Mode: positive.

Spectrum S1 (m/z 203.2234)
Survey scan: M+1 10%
{129.1388, 1000} C7H17N2+
{112.1122, 540}
{203.2235, 248} C10H27N4+ precursor
{72.0809, 39} C4H10N+
{58.0655, 38} C3H8N+
{84.0809, 37} C5H10N+
{139.1315, 27}
{115.1234, 11}
{132.1499, 10}
Assignment: C10H26N4, seen as [M+H]+. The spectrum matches Spermine, NCCCNCCCCNCCCN (MSI level 2). Retention 11.6 min. Energy setting: 30.

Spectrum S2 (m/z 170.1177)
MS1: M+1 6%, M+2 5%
{97.1015, 1000} C7H13+
{125.0964, 943} C8H13O+
{107.0855, 775} C8H11+
{170.1176, 687} C9H16NO2+ precursor
{83.0855, 670} C6H11+
{142.1229, 413} C8H16NO+
{135.0804, 382} C9H11O+
{124.1124, 374} C8H14N+
{55.0546, 322} C4H7+
{79.0542, 283} C6H7+
Assignment: Ion formula C9H16NO2+; adduct and structure open. Retention 11.6 min. Energy setting: 30.
Structure candidates for C9H17NO3 [M+H-H2O]+, most likely first: 9-amino-9-oxononanoic acid, NC(=O)CCCCCCCC(=O)O 0.10; none of these 0.90

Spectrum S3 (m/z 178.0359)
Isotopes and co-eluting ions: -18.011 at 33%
{114.0374, 1000} C5H8NS+
{172.9530, 273}
{55.0547, 144} C4H7+
{119.0530, 132} C5H11OS+
{71.9904, 129} C2H2NS+
{154.9419, 69}
{161.0634, 29}
{136.9314, 25}
{88.0218, 22}
{178.0359, 19} C6H12NOS2+ precursor
Assignment: sulforaphane, C[S+]([O-])CCCCN=C=S or a close isomer (C6H11NOS2, [M+H]+). Class: Sulfoxides. Retention 11.5 min. Energy setting: 30.
Structure candidates for C6H11NOS2 [M+H]+, most likely first: sulforaphane, C[S+]([O-])CCCCN=C=S 0.46; none of these 0.54

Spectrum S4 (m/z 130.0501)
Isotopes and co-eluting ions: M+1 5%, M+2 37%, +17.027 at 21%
{84.0446, 1000} C4H6NO+
{130.0500, 191} C5H8NO3+ precursor
{113.1155, 30}
{97.0080, 12}
{56.0498, 11}
{102.0553, 11}
Assignment: Ion formula C5H8NO3+; adduct and structure open. Retention 11.5 min. Energy setting: 30.

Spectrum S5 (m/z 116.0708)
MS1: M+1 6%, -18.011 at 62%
{70.0654, 1000} C4H8N+
{116.0707, 298} C5H10NO2+ precursor
{98.0600, 26}
Assignment: Ion formula C5H10NO2+; adduct and structure open. Class: Carboxylic acids and derivatives. May be an in-source fragment. Retention 11.5 min. Energy setting: 30.

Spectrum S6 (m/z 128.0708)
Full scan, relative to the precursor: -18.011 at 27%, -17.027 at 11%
{128.0707, 1000} C6H10NO2+ precursor
{82.0651, 580} C5H8N+
{100.0759, 127} C5H10NO+
{110.0602, 93} C6H8NO+
{68.8994, 69}
{69.0026, 56}
{111.0430, 52}
Assignment: Ion formula C6H10NO2+; adduct and structure open. Retention 11.5 min. Energy setting: 30.

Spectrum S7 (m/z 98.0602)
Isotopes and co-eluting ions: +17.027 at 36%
{98.0603, 1000} C5H8NO+ precursor
{70.0653, 328} C4H8N+
{56.9425, 258}
{55.0546, 225} C4H7+
{72.9372, 178}
{90.9476, 67}
{81.0337, 64} C5H5O+
{80.0492, 55} C5H6N+
{74.0593, 34}
Assignment: Ion formula C5H8NO+; adduct and structure open. May be an in-source fragment. Retention 11.5 min. Energy setting: 30.

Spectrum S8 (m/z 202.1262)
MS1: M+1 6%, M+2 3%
{202.1263, 1000} C10H20NOS+ precursor
{138.1279, 424} C9H16N+
{93.0700, 152} C7H9+
{65.0059, 98}
{121.1016, 76} C9H13+
{82.0652, 61} C5H8N+
{96.0808, 60} C6H10N+
{95.0855, 50} C7H11+
{81.0698, 44} C6H9+
{79.0542, 38} C6H7+
Assignment: Tentative: 9-methanesulfinylnonanenitrile (C10H19NOS, [M+H]+), CS(=O)CCCCCCCCC#N, or a close isomer. Retention 11.6 min. Energy setting: 30.

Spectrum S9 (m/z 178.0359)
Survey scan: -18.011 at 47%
{114.0374, 1000} C5H8NS+
{172.9527, 200}
{55.0546, 155} C4H7+
{71.9904, 151} C2H2NS+
{119.0530, 129} C5H11OS+
{154.9420, 65}
{178.0349, 50} C6H12NOS2+ precursor
{124.0181, 45}
{136.9310, 28}
{161.0629, 26}
Assignment: [M+H]+ of sulforaphane (C6H11NOS2); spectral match. C(CCN=C=S)CS(C)=O. (Sulfoxides). Retention 11.6 min. Energy setting: 30.

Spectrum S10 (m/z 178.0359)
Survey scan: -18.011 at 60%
{114.0374, 1000} C5H8NS+
{172.9528, 262}
{119.0525, 127} C5H11OS+
{55.0545, 119} C4H7+
{71.9904, 112} C2H2NS+
{154.9420, 74}
{161.0636, 29}
{88.0215, 28}
{178.0355, 27} C6H12NOS2+ precursor
{136.9317, 26}
Assignment: [M+H]+ of sulforaphane (C6H11NOS2); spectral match. CS(=O)CCCCN=C=S A positional isomer or stereoisomer could give the same spectrum. Retention 11.5 min. Energy setting: 30.

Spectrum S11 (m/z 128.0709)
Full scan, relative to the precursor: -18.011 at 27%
{128.0707, 1000} C6H10NO2+ precursor
{82.0653, 617} C5H8N+
{100.0757, 198} C5H10NO+
{110.0598, 173} C6H8NO+
{55.0546, 73} C4H7+
{111.0440, 52} C6H7O2+
{67.9695, 44}
{66.0439, 37}
Assignment: Ion formula C6H10NO2+; adduct and structure open. Retention 11.7 min. Energy setting: 30.

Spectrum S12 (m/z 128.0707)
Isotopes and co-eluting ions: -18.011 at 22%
{128.0707, 1000} C6H10NO2+ precursor
{82.0653, 482} C5H8N+
{110.0599, 180} C6H8NO+
{100.0758, 74} C5H10NO+
{108.1303, 46}
{98.9692, 39}
Assignment: Ion C6H10NO2+, likely [M+H]+ of C6H9NO2; structure open. Retention 11.5 min. Energy setting: 30.

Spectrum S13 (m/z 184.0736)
{184.0737, 1000} C5H15NO4P+ precursor
{86.0966, 321} C5H12N+
{125.0000, 186} C2H6O4P+
{101.9501, 110}
{60.0811, 77} C3H10N+ protonated trimethylamine
{137.9713, 67}
{119.9605, 52}
{160.9870, 32}
{155.9822, 17}
{139.1232, 14}
Assignment: C5H15NO4P, seen as [M]+; assigned to Phosphocholine, C[N+](C)(C)CCOP(=O)([O-])O. Retention 11.5 min. Energy setting: 30.
Structure candidates for C5H14NO4P [M]+, most likely first: Phosphocholine, C[N+](C)(C)CCOP(=O)([O-])O 0.98; none of these 0.02

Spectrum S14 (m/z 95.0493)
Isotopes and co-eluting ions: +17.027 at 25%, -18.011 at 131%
{95.0493, 1000} C6H7O+ precursor
{53.0390, 46} C4H5+
{67.0546, 41} C5H7+
Assignment: Ion formula C6H7O+; adduct and structure open. May be an in-source fragment. Retention 11.6 min. Energy setting: 30.

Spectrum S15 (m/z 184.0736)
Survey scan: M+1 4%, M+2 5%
{184.0737, 1000} C5H15NO4P+ precursor
{86.0965, 332} C5H12N+
{125.0000, 189} C2H6O4P+
{101.9502, 125}
{137.9711, 71}
{60.0811, 68} C3H10N+ protonated trimethylamine
{119.9606, 66}
{155.9814, 36}
{160.9871, 36}
{139.1231, 12}
Assignment: C5H15NO4P, seen as [M]+; assigned to Phosphocholine, C[N+](C)(C)CCOP(=O)([O-])O. Retention 11.6 min. Energy setting: 30.
Structure candidates for C5H14NO4P [M]+, most likely first: Phosphocholine, C[N+](C)(C)CCOP(=O)([O-])O 0.98; none of these 0.02

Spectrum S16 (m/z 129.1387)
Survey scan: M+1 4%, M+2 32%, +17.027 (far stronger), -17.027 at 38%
{112.1122, 1000} C7H14N+
{61.0110, 492}
{129.1388, 470} C7H17N2+ precursor
{84.0809, 254} C5H10N+
{58.0655, 151} C3H8N+
{83.0605, 130}
{57.0452, 40}
{81.0340, 35}
{72.0811, 33}
{55.0549, 32}
Assignment: Ion formula C7H17N2+; adduct and structure open. Class: Organonitrogen compounds. May be an in-source fragment. Retention 11.5 min. Energy setting: 30.

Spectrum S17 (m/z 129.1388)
{112.1122, 1000} C7H14N+
{61.0109, 607}
{129.1386, 451} C7H17N2+ precursor
{84.0810, 247} C5H10N+
{83.0605, 173}
{58.0655, 133} C3H8N+
{84.0443, 50}
{81.0336, 42}
{72.0811, 41} C4H10N+
{57.0453, 32}
Assignment: Ion formula C7H17N2+; adduct and structure open. This ion alone may not settle the call. Retention 11.6 min. Energy setting: 30.

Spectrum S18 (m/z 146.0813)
{72.0810, 1000} C4H10N+
{112.1122, 283}
{55.0546, 209} C4H7+
{61.0110, 204}
{101.0421, 198}
{82.0652, 160} C5H8N+
{87.0265, 141}
{98.0602, 139} C5H8NO+
{129.1388, 109}
{65.0059, 76}
Assignment: Ion C6H12NO3+, likely [M+H]+ of C6H11NO3; structure open. Class: Carboxylic acids and derivatives. Retention 11.5 min. Energy setting: 30.

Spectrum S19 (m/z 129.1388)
{112.1123, 1000} C7H14N+
{61.0110, 735}
{129.1387, 504} C7H17N2+ precursor
{84.0808, 286} C5H10N+
{83.0602, 202}
{57.0450, 137} C2H5N2+
{58.0655, 84} C3H8N+
{87.0262, 55}
{84.0444, 49}
{81.0335, 42}
Assignment: Ion formula C7H17N2+; adduct and structure open. May be an in-source fragment. Retention 11.7 min. Energy setting: 30.

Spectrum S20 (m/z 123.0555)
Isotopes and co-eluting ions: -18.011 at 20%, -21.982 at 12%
{123.0555, 1000} C6H7N2O+ precursor
{80.0496, 126} C5H6N+
{96.0443, 40} C5H6NO+
Assignment: C6H6N2O, seen as [M+H]+; assigned to Nicotinamide, NC(=O)c1cccnc1. Retention 11.6 min. Energy setting: 30.
Structure candidates for C6H6N2O [M+H]+, most likely first: Nicotinamide, NC(=O)c1cccnc1 0.93; Isonicotinamide, NC(=O)c1ccncc1 0.04; none of these 0.03

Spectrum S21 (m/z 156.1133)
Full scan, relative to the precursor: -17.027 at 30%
{111.0918, 1000} C6H11N2+
{110.0714, 651} C5H8N3+
{156.1133, 199} C7H14N3O+ precursor
{84.0808, 134} C5H10N+
{83.0859, 29}
{112.0758, 27}
{138.0547, 20}
Assignment: Ion formula C7H14N3O+; adduct and structure open. Retention 11.5 min. Energy setting: 30.

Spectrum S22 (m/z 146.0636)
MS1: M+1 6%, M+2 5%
{72.0809, 1000} C4H10N+
{146.0635, 460} C6H12NOS+ precursor
{61.0110, 282} C2H5S+
{55.0547, 279} C4H7+
{101.0418, 259} C5H9S+
{112.1120, 212}
{87.0262, 173} C4H7S+
{82.0653, 168} C5H8N+
{129.1387, 87}
{98.0601, 86} C5H8NO+
Assignment: Ion formula C6H12NOS+; adduct and structure open. Class: Sulfoxides. Retention 11.6 min. Energy setting: 30.

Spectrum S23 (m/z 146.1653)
{72.0810, 1000} C4H10N+
{112.1122, 286}
{55.0547, 189} C4H7+
{82.0652, 180}
{101.0424, 168}
{87.0265, 94}
{129.1390, 80} C7H17N2+
{146.1655, 78} C7H20N3+ precursor
{61.0109, 74}
{65.0059, 66}
Assignment: Neutral formula C7H19N3 ([M+H]+); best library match spermidine, SMILES NCCCCNCCCN. Isomers are not excluded. (Organonitrogen compounds). Retention 11.5 min. Energy setting: 30.

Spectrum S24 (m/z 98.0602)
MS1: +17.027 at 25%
{98.0602, 1000} C5H8NO+ precursor
{70.0651, 347} C4H8N+
{55.0546, 159} C4H7+
{56.9425, 141}
{72.9372, 122}
{81.0337, 105} C5H5O+
{90.9476, 41}
{70.0288, 29} C3H4NO+
{80.0501, 28} C5H6N+
Assignment: Ion formula C5H8NO+; adduct and structure open. Retention 11.6 min. Energy setting: 30.

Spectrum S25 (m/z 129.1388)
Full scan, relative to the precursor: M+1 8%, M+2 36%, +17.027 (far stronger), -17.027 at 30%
{112.1122, 1000} C7H14N+
{61.0109, 624}
{129.1389, 574} C7H17N2+ precursor
{84.0808, 302} C5H10N+
{83.0603, 172}
{58.0653, 127} C3H8N+
{72.0808, 47} C4H10N+
{84.0445, 38}
{80.9597, 34}
{61.9246, 31}
Assignment: Ion C7H17N2+, likely [M+H]+ of C7H16N2; structure open. Retention 11.5 min. Energy setting: 30.
Structure candidates for C7H16N2 [M+H]+, most likely first: 3-pyrrolidin-1-ylpropan-1-amine, NCCCN1CCCC1 0.23; none of these 0.77

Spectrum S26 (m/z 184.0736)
{184.0737, 1000} C5H15NO4P+ precursor
{86.0966, 340} C5H12N+
{125.0002, 194} C2H6O4P+
{101.9500, 122}
{119.9604, 96}
{137.9713, 78}
{60.0811, 66} C3H10N+ protonated trimethylamine
{160.9869, 28}
{139.1228, 26}
{155.9820, 25}
Assignment: C5H15NO4P, seen as [M]+; assigned to Phosphocholine, C[N+](C)(C)CCOP(=O)([O-])O. Retention 11.6 min. Energy setting: 30.
Structure candidates for C5H14NO4P [M]+, most likely first: Phosphocholine, C[N+](C)(C)CCOP(=O)([O-])O 0.98; none of these 0.02

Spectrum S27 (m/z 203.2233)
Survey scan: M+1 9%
{129.1388, 1000} C7H17N2+
{112.1122, 567}
{203.2235, 267} C10H27N4+ precursor
{72.0810, 57} C4H10N+
{58.0655, 41} C3H8N+
{84.0810, 38} C5H10N+
{139.1313, 34}
Assignment: Putatively Spermine (C10H26N4, [M+H]+): NCCCNCCCCNCCCN. Retention 11.6 min. Energy setting: 30.

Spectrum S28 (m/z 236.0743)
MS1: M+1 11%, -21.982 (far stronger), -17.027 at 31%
{219.0475, 1000} C12H11O2S+
{141.0007, 344} C6H5O2S+
{95.0495, 63} C6H7O+
{182.8552, 44}
Assignment: C12H10O2S, seen as [M+NH4]+; assigned to Diphenylsulfone, O=S(=O)(c1ccccc1)c1ccccc1. Class: Benzene and substituted derivatives. Retention 11.6 min. Energy setting: 30.
Structure candidates for C12H10O2S [M+NH4]+, most likely first: Diphenylsulfone, O=S(=O)(c1ccccc1)c1ccccc1 0.95; none of these 0.05

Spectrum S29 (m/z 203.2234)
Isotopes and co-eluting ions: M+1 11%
{129.1387, 1000} C7H17N2+
{112.1122, 548}
{203.2233, 277} C10H27N4+ precursor
{72.0809, 49} C4H10N+
{139.1313, 49}
{58.0654, 38} C3H8N+
{84.0810, 36} C5H10N+
{115.1234, 14}
Assignment: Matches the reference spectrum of Spermine. Formula C10H26N4, ion [M+H]+, structure NCCCNCCCCNCCCN. Regioisomers cannot be ruled out by MS2. Retention 11.5 min. Energy setting: 30.

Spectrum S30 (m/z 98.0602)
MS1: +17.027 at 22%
{98.0602, 1000} C5H8NO+ precursor
{70.0652, 338} C4H8N+
{72.9371, 218}
{55.0545, 210} C4H7+
{56.9425, 196}
{90.9479, 80}
{53.0389, 43} C4H5+
{56.9648, 35}
Assignment: Ion formula C5H8NO+; adduct and structure open. May be an in-source fragment. Retention 11.5 min. Energy setting: 30.

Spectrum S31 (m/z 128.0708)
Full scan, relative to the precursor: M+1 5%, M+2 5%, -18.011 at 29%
{128.0709, 1000} C6H10NO2+ precursor
{82.0653, 631} C5H8N+
{100.0757, 260} C5H10NO+
{86.0600, 72} C4H8NO+
{88.0988, 67}
{114.0106, 64}
{109.0476, 61}
Assignment: Ion formula C6H10NO2+; adduct and structure open. Retention 11.6 min. Energy setting: 30.

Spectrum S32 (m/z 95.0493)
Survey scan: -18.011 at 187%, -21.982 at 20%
{95.0493, 1000} C6H7O+ precursor
{53.0391, 44} C4H5+
{67.0545, 31} C5H7+
{63.0750, 25}
Assignment: Ion formula C6H7O+; adduct and structure open. May be an in-source fragment. Retention 11.5 min. Energy setting: 30.

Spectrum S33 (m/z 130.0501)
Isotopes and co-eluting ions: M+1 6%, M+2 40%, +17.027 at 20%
{84.0445, 1000} C4H6NO+
{130.0502, 199} C5H8NO3+ precursor
{56.0499, 17}
{97.0076, 10}
Assignment: Ion formula C5H8NO3+; adduct and structure open. Retention 11.5 min. Energy setting: 30.
Structure candidates for C5H7NO3 [M+H]+, most likely first: Pyroglutamic acid, O=C1CCC(C(=O)O)N1 0.30; 2-methylidene-1,3-oxazolidine-4-carboxylic acid, C=C1NC(C(=O)O)CO1 0.04; none of these 0.66

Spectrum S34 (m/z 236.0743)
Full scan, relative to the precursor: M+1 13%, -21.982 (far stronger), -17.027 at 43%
{219.0473, 1000} C12H11O2S+
{141.0004, 335} C6H5O2S+
{95.0491, 65} C6H7O+
{140.9881, 62}
Assignment: C12H10O2S, seen as [M+NH4]+; assigned to Diphenylsulfone, O=S(=O)(c1ccccc1)c1ccccc1. Retention 11.6 min. Energy setting: 30.
Structure candidates for C12H10O2S [M+NH4]+, most likely first: Diphenylsulfone, O=S(=O)(c1ccccc1)c1ccccc1 0.95; none of these 0.05

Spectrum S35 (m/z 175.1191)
{175.1192, 1000} C6H15N4O2+ precursor
{70.0653, 510} C4H8N+
{60.0560, 478}
{116.0707, 474} C5H10NO2+
{130.0978, 160} C5H12N3O+
{158.0928, 149} C6H12N3O2+
{139.0026, 42}
{72.0810, 39} C4H10N+
{129.0185, 33}
{157.1077, 33} C6H13N4O+
Assignment: C6H14N4O2, seen as [M+H]+. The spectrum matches Arginine, NC(N)=NCCCC(N)C(=O)O (MSI level 2). Isomers are not excluded. Retention 11.5 min. Energy setting: 30.

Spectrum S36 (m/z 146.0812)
{72.0809, 1000} C4H10N+
{112.1122, 302}
{55.0546, 258} C4H7+
{82.0653, 202} C5H8N+
{101.0422, 198}
{61.0110, 167}
{87.0266, 154}
{98.0602, 145} C5H8NO+
{129.1388, 141}
{75.0919, 68}
Assignment: Ion C6H12NO3+, likely [M+H]+ of C6H11NO3; structure open. Class: Carboxylic acids and derivatives. Retention 11.5 min. Energy setting: 30.

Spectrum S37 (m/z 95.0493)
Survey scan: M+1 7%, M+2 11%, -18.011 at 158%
{95.0493, 1000} C6H7O+ precursor
{67.0545, 52} C5H7+
{53.0390, 50} C4H5+
{77.0386, 37} C6H5+
{59.9087, 25}
Assignment: Ion formula C6H7O+; adduct and structure open. May be an in-source fragment. Retention 11.5 min. Energy setting: 30.

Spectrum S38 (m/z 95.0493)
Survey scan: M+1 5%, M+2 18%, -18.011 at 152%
{95.0492, 1000} C6H7O+ precursor
{53.0390, 60} C4H5+
{67.0544, 47} C5H7+
Assignment: Ion formula C6H7O+; adduct and structure open. May be an in-source fragment. Retention 11.7 min. Energy setting: 30.

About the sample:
Source: Arabidopsis thaliana
Mass spectrometer: Thermo Q Exactive HF hybrid Orbitrap
Sample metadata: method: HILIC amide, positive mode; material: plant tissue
Data set: Arabidopsis Nit1 knockout metabolomics
